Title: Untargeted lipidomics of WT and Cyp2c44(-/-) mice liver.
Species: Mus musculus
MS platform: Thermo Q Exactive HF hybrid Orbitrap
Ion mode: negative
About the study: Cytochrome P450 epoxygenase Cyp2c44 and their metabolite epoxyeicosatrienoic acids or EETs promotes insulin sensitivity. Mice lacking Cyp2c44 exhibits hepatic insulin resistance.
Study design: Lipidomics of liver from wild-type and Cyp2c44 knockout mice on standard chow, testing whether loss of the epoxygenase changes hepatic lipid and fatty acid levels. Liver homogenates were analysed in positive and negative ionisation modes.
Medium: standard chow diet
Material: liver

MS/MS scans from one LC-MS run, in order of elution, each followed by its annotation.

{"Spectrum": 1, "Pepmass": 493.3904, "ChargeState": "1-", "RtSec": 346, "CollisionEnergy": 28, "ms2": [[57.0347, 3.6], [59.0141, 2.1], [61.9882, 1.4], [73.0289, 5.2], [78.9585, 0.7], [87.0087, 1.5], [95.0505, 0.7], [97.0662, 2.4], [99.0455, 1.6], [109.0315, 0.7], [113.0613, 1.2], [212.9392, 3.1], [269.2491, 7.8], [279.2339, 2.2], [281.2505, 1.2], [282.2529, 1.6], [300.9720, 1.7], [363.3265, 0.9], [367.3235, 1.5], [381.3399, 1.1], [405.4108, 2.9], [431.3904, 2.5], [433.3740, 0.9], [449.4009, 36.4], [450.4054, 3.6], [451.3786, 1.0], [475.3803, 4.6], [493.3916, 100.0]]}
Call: C30H53O5-; most likely C30H54O5 as [M-H]-. No structure assigned.
Peak formulas, by exact mass: 493.3916 precursor | 475.3803 C30H51O4- | 449.4009 C29H53O3- | 431.3904 C29H51O2- | 405.4108 C28H53O- | 367.3235 C23H43O3- | 279.2339 C18H31O2- | 269.2491 C17H33O2- | 99.0455 C5H7O2- | 97.0662 C6H9O- | 87.0087 C3H3O3- | 73.0289 C3H5O2- | 59.0141 C2H3O2- | 57.0347 C3H5O-

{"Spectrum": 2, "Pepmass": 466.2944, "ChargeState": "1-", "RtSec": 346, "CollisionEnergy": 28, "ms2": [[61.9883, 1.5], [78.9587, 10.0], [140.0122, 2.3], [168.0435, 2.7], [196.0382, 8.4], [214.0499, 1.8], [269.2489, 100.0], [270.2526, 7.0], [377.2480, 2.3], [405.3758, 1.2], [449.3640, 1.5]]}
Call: Fragments are those of a lysophosphatidylethanolamine. Mass fits LPE 17:0, C22H46NO7P, as [M-H]-.
Peak formulas, by exact mass: 269.2489 C17H33O2- | 196.0382 C5H11NO5P- | 78.9587 O3P-

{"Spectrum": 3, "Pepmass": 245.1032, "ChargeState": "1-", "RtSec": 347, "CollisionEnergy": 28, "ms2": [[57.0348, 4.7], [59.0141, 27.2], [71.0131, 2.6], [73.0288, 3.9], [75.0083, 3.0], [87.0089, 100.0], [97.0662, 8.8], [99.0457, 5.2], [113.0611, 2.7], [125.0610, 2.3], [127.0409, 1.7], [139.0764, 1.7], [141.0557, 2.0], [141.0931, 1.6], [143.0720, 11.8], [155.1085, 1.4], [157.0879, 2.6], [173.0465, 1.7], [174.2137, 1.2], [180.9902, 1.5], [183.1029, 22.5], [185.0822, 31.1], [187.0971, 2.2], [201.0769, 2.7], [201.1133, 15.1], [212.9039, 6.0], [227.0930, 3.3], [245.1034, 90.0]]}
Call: Composition C11H17O6-; not identified further.
Peak formulas, by exact mass: 245.1034 precursor | 201.1133 C10H17O4- | 185.0822 C9H13O4- | 183.1029 C10H15O3- | 143.0720 C7H11O3- | 99.0457 C5H7O2- | 97.0662 C6H9O- | 87.0089 C3H3O3- | 59.0141 C2H3O2- | 57.0348 C3H5O-

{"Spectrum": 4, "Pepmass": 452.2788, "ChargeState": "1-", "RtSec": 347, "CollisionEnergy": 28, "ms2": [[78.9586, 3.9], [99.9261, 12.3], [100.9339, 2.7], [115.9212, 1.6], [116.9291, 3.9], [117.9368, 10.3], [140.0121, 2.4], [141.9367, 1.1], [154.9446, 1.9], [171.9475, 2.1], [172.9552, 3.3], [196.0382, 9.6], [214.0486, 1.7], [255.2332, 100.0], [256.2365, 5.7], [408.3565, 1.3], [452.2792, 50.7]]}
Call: lysophosphatidylethanolamine; LPE 16:0; C21H44NO7P; [M-H]-. The spectrum gives chain length, not branching or attachment site.
Peak formulas, by exact mass: 452.2792 precursor | 255.2332 C16H31O2- | 196.0382 C5H11NO5P-

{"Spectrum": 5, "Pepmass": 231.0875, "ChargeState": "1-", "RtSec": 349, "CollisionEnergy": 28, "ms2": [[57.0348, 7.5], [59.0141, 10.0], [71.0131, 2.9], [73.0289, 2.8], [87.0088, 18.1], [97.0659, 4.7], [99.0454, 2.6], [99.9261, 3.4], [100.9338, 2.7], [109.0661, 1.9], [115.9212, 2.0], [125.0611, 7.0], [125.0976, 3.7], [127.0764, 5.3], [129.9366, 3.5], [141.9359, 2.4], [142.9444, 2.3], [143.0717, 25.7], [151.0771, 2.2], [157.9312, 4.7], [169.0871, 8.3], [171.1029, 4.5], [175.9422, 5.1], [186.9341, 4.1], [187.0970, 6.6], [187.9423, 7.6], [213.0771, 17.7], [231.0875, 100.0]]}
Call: Composition C10H15O6-; not identified further.
Peak formulas, by exact mass: 231.0875 precursor | 213.0771 C10H13O5- | 187.0970 C9H15O4- | 169.0871 C9H13O3- | 151.0771 C9H11O2- | 143.0717 C7H11O3- | 127.0764 C7H11O2- | 125.0976 C8H13O- | 125.0611 C7H9O2- | 109.0661 C7H9O- | 99.0454 C5H7O2- | 97.0659 C6H9O- | 87.0088 C3H3O3- | 73.0289 C3H5O2- | 71.0131 C3H3O2- | 59.0141 C2H3O2- | 57.0348 C3H5O-

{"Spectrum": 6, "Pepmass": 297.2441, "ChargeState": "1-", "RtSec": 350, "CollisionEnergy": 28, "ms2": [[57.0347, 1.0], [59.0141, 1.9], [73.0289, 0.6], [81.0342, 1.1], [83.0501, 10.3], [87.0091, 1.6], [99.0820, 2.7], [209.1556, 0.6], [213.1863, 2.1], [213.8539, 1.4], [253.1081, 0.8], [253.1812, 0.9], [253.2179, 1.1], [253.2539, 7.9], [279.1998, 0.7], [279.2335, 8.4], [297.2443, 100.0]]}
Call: Composition C18H33O3-; not identified further. Class: Fatty Acyls.
Peak formulas, by exact mass: 297.2443 precursor | 279.2335 C18H31O2- | 253.2539 C17H33O- | 253.2179 C16H29O2- | 253.1812 C15H25O3- | 213.1863 C13H25O2- | 209.1556 C13H21O2- | 99.0820 C6H11O- | 87.0091 C3H3O3- | 83.0501 C5H7O- | 81.0342 C5H5O- | 73.0289 C3H5O2- | 59.0141 C2H3O2- | 57.0347 C3H5O-

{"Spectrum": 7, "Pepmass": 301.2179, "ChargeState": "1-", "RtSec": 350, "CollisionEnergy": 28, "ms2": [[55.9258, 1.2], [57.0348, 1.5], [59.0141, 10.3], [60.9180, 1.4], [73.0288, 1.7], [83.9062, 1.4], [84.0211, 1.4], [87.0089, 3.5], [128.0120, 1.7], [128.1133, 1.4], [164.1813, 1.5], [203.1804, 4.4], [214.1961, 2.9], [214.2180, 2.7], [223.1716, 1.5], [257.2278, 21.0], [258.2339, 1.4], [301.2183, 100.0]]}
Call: C20H29O2-; most likely C20H30O2 as [M-H]-. No structure assigned. This ion alone may not settle the call.
Peak formulas, by exact mass: 301.2183 precursor | 257.2278 C19H29- | 223.1716 C14H23O2- | 203.1804 C15H23- | 73.0288 C3H5O2- | 59.0141 C2H3O2- | 57.0348 C3H5O-

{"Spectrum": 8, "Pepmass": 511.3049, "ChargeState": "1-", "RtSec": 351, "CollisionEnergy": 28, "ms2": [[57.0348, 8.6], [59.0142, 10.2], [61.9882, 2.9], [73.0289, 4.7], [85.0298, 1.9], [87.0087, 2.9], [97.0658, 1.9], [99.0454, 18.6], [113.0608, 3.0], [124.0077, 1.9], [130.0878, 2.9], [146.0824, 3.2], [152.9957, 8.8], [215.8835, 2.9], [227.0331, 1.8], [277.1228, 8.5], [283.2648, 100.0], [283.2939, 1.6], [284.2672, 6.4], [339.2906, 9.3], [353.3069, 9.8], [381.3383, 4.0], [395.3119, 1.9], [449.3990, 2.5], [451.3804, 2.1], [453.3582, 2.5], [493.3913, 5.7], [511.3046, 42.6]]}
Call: C24H48O9P-; most likely C24H49O9P as [M-H]-. No structure assigned.
Peak formulas, by exact mass: 511.3046 precursor | 353.3069 C22H41O3- | 339.2906 C21H39O3- | 283.2648 C18H35O2- | 152.9957 C3H6O5P- | 99.0454 C5H7O2- | 73.0289 C3H5O2- | 59.0142 C2H3O2- | 57.0348 C3H5O-

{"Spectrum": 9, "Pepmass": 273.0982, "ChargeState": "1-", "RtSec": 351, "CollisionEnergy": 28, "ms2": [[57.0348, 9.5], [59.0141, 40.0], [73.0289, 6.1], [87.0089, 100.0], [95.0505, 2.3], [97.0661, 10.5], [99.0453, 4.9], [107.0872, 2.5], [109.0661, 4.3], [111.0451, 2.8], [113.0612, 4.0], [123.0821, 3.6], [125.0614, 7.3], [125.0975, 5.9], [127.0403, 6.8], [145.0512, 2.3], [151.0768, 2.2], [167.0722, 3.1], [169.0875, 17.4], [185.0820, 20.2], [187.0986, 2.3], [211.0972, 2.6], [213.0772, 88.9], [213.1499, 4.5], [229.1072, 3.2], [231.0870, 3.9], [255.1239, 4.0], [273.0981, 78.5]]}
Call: Composition C12H17O7-; not identified further.
Peak formulas, by exact mass: 273.0981 precursor | 213.0772 C10H13O5- | 185.0820 C9H13O4- | 169.0875 C9H13O3- | 127.0403 C6H7O3- | 125.0975 C8H13O- | 125.0614 C7H9O2- | 109.0661 C7H9O- | 99.0453 C5H7O2- | 97.0661 C6H9O- | 87.0089 C3H3O3- | 73.0289 C3H5O2- | 59.0141 C2H3O2- | 57.0348 C3H5O-

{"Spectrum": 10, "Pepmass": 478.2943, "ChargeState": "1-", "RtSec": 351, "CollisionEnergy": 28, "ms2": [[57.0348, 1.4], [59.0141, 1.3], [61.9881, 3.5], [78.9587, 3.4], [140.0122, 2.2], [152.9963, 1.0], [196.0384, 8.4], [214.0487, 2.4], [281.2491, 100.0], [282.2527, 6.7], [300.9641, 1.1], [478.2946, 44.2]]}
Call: [M-H]- of LPE 18:1, C23H46NO7P (rule-based lipid annotation).
Peak formulas, by exact mass: 478.2946 precursor | 281.2491 C18H33O2- | 196.0384 C5H11NO5P-

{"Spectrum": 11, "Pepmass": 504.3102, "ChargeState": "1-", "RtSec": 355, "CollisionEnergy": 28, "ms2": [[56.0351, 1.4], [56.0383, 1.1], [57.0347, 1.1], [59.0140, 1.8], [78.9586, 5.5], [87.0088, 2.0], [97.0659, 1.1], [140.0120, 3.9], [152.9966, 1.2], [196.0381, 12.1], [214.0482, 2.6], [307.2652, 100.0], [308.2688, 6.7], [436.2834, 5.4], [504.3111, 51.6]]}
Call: LPE 20:2, C25H48NO7P, [M-H]-; lysophosphatidylethanolamine by its class-specific fragments.
Peak formulas, by exact mass: 504.3111 precursor | 436.2834 C21H43NO6P- | 307.2652 C20H35O2- | 196.0381 C5H11NO5P- | 78.9586 O3P-

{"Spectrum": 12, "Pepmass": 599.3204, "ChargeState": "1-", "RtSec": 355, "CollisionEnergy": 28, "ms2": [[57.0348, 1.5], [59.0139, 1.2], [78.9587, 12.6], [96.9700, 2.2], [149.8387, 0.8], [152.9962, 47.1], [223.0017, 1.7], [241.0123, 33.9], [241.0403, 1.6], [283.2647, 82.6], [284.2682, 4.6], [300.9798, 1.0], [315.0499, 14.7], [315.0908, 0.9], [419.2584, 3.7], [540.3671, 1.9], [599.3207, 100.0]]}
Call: LPI 18:0, C27H53O12P, [M-H]-; lysophosphatidylinositol by its class-specific fragments. The spectrum gives chain length, not branching or attachment site.
Peak formulas, by exact mass: 599.3207 precursor | 419.2584 C21H40O6P- | 315.0499 C9H16O10P- | 283.2647 C18H35O2- | 241.0123 C6H10O8P- | 152.9962 C3H6O5P- | 78.9587 O3P-

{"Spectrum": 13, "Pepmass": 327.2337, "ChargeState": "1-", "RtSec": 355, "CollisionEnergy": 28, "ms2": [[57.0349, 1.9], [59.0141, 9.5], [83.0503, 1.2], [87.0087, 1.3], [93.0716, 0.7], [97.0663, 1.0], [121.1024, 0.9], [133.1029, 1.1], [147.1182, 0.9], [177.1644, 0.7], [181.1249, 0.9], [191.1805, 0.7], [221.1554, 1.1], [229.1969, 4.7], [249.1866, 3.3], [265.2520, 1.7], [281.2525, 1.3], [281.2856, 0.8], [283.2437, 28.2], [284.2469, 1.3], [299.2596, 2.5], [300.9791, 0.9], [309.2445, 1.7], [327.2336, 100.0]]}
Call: Lipid FA 22:6 (C22H32O2, [M-H]-); chains and positions are not fixed.
Peak formulas, by exact mass: 327.2336 precursor | 283.2437 C21H31- | 249.1866 C16H25O2- | 229.1969 C17H25- | 83.0503 C5H7O- | 59.0141 C2H3O2- | 57.0349 C3H5O-

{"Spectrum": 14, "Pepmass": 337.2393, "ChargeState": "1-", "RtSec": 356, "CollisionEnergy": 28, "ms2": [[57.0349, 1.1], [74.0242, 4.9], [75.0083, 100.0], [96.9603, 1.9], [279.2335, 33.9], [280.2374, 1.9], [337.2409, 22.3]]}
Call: Composition C20H33O4-; not identified further.
Peak formulas, by exact mass: 337.2409 precursor | 279.2335 C18H31O2- | 75.0083 C2H3O3-

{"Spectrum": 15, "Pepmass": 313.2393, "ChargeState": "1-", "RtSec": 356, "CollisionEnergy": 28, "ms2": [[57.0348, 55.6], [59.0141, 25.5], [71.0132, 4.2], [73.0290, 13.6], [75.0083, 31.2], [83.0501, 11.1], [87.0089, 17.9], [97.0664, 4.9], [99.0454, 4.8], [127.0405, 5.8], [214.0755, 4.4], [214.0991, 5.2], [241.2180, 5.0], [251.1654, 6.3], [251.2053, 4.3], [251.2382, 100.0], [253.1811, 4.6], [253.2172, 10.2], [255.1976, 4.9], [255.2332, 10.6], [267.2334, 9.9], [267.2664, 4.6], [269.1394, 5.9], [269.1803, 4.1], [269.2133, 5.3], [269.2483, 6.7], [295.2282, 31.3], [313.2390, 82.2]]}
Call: Composition C18H33O4-; not identified further.
Peak formulas, by exact mass: 313.2390 precursor | 295.2282 C18H31O3- | 269.2483 C17H33O2- | 269.2133 C16H29O3- | 267.2334 C17H31O2- | 255.2332 C16H31O2- | 255.1976 C15H27O3- | 253.2172 C16H29O2- | 253.1811 C15H25O3- | 251.2382 C17H31O- | 251.1654 C15H23O3- | 241.2180 C15H29O2- | 127.0405 C6H7O3- | 99.0454 C5H7O2- | 97.0664 C6H9O- | 87.0089 C3H3O3- | 83.0501 C5H7O- | 75.0083 C2H3O3- | 73.0290 C3H5O2- | 71.0132 C3H3O2- | 59.0141 C2H3O2- | 57.0348 C3H5O-

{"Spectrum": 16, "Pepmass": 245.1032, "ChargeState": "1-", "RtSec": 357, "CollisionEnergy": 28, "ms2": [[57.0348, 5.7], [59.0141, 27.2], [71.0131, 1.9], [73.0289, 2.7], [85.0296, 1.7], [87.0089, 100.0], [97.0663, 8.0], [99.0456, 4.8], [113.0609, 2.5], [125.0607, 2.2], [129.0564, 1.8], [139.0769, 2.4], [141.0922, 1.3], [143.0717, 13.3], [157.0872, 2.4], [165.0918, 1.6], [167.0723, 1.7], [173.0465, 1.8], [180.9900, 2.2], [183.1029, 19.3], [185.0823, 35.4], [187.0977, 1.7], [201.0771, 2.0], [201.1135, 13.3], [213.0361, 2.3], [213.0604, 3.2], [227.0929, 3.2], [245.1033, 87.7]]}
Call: Composition C11H17O6-; not identified further.
Peak formulas, by exact mass: 245.1033 precursor | 201.1135 C10H17O4- | 185.0823 C9H13O4- | 183.1029 C10H15O3- | 143.0717 C7H11O3- | 99.0456 C5H7O2- | 97.0663 C6H9O- | 87.0089 C3H3O3- | 59.0141 C2H3O2- | 57.0348 C3H5O-

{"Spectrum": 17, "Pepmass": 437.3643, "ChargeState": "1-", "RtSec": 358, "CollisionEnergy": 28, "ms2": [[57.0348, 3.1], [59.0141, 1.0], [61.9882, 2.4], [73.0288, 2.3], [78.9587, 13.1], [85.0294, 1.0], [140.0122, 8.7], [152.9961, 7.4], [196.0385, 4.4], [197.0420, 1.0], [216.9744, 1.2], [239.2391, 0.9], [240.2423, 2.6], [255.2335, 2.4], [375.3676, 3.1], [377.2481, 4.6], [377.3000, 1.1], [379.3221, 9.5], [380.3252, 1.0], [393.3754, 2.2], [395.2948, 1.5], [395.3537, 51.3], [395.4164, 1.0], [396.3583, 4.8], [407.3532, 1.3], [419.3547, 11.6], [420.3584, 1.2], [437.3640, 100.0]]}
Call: Composition C27H49O4-; not identified further.
Peak formulas, by exact mass: 437.3640 precursor | 419.3547 C27H47O3- | 395.3537 C25H47O3- | 393.3754 C26H49O2- | 379.3221 C24H43O3- | 255.2335 C16H31O2- | 73.0288 C3H5O2- | 57.0348 C3H5O-

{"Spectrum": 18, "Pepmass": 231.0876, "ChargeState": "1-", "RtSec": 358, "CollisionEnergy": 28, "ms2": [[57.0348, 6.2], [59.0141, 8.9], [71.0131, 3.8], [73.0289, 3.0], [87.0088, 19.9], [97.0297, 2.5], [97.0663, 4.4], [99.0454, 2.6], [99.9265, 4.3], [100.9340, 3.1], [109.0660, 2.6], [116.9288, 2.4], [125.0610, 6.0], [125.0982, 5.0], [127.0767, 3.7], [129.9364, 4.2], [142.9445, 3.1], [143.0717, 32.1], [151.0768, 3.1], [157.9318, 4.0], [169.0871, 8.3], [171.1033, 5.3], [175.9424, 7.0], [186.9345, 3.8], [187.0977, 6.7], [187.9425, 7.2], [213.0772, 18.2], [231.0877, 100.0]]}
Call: Composition C10H15O6-; not identified further.
Peak formulas, by exact mass: 231.0877 precursor | 213.0772 C10H13O5- | 187.0977 C9H15O4- | 169.0871 C9H13O3- | 151.0768 C9H11O2- | 143.0717 C7H11O3- | 127.0767 C7H11O2- | 125.0982 C8H13O- | 125.0610 C7H9O2- | 109.0660 C7H9O- | 99.0454 C5H7O2- | 97.0663 C6H9O- | 97.0297 C5H5O2- | 87.0088 C3H3O3- | 73.0289 C3H5O2- | 71.0131 C3H3O2- | 59.0141 C2H3O2- | 57.0348 C3H5O-

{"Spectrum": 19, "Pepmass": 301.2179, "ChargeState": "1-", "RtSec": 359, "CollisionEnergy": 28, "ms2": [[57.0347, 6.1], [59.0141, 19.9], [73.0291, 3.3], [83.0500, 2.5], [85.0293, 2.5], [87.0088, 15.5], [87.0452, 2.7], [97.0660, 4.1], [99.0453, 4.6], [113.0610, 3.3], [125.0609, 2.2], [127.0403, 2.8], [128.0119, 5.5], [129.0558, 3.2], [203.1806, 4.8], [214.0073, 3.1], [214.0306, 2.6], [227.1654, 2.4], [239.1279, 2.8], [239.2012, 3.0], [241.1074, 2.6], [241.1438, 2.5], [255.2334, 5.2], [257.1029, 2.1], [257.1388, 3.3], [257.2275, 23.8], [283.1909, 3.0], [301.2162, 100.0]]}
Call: Composition C20H29O2-; not identified further. This ion alone may not settle the call.
Peak formulas, by exact mass: 301.2162 precursor | 257.2275 C19H29- | 203.1806 C15H23- | 125.0609 C7H9O2- | 113.0610 C6H9O2- | 99.0453 C5H7O2- | 97.0660 C6H9O- | 87.0452 C4H7O2- | 85.0293 C4H5O2- | 83.0500 C5H7O- | 73.0291 C3H5O2- | 59.0141 C2H3O2- | 57.0347 C3H5O-

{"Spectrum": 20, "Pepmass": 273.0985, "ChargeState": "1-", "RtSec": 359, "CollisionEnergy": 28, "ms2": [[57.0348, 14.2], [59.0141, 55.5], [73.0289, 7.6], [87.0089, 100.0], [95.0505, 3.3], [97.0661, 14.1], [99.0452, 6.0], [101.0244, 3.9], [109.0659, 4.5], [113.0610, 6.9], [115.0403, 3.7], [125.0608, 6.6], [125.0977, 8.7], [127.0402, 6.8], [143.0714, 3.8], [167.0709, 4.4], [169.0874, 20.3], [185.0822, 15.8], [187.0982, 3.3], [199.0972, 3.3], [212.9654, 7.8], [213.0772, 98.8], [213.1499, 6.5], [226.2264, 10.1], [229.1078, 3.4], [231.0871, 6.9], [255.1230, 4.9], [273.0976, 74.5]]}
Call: Composition C12H17O7-; not identified further.
Peak formulas, by exact mass: 273.0976 precursor | 231.0871 C10H15O6- | 213.0772 C10H13O5- | 185.0822 C9H13O4- | 169.0874 C9H13O3- | 167.0709 C9H11O3- | 127.0402 C6H7O3- | 125.0977 C8H13O- | 125.0608 C7H9O2- | 113.0610 C6H9O2- | 109.0659 C7H9O- | 99.0452 C5H7O2- | 97.0661 C6H9O- | 87.0089 C3H3O3- | 73.0289 C3H5O2- | 59.0141 C2H3O2- | 57.0348 C3H5O-

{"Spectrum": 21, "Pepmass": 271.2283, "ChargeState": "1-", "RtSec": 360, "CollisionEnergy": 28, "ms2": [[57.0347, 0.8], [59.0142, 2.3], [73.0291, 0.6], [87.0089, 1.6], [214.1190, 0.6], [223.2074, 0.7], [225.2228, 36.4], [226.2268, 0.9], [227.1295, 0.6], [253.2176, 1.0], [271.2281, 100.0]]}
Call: Composition C16H31O3-; not identified further.
Peak formulas, by exact mass: 271.2281 precursor | 225.2228 C15H29O- | 87.0089 C3H3O3- | 59.0142 C2H3O2-

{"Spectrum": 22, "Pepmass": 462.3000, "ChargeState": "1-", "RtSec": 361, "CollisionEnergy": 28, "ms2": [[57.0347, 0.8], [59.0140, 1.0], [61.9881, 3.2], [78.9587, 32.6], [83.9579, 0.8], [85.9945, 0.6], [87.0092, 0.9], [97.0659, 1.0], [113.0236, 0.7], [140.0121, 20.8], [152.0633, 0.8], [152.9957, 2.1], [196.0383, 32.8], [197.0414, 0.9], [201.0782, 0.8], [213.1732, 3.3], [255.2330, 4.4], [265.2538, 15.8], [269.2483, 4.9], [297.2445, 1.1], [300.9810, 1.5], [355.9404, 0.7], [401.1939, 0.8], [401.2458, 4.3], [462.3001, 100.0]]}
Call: Composition C23H45NO6P-; not identified further.
Peak formulas, by exact mass: 462.3001 precursor | 401.2458 C21H38O5P- | 269.2483 C17H33O2- | 265.2538 C18H33O- | 255.2330 C16H31O2- | 196.0383 C5H11NO5P- | 152.9957 C3H6O5P- | 140.0121 C2H7NO4P- | 78.9587 O3P-
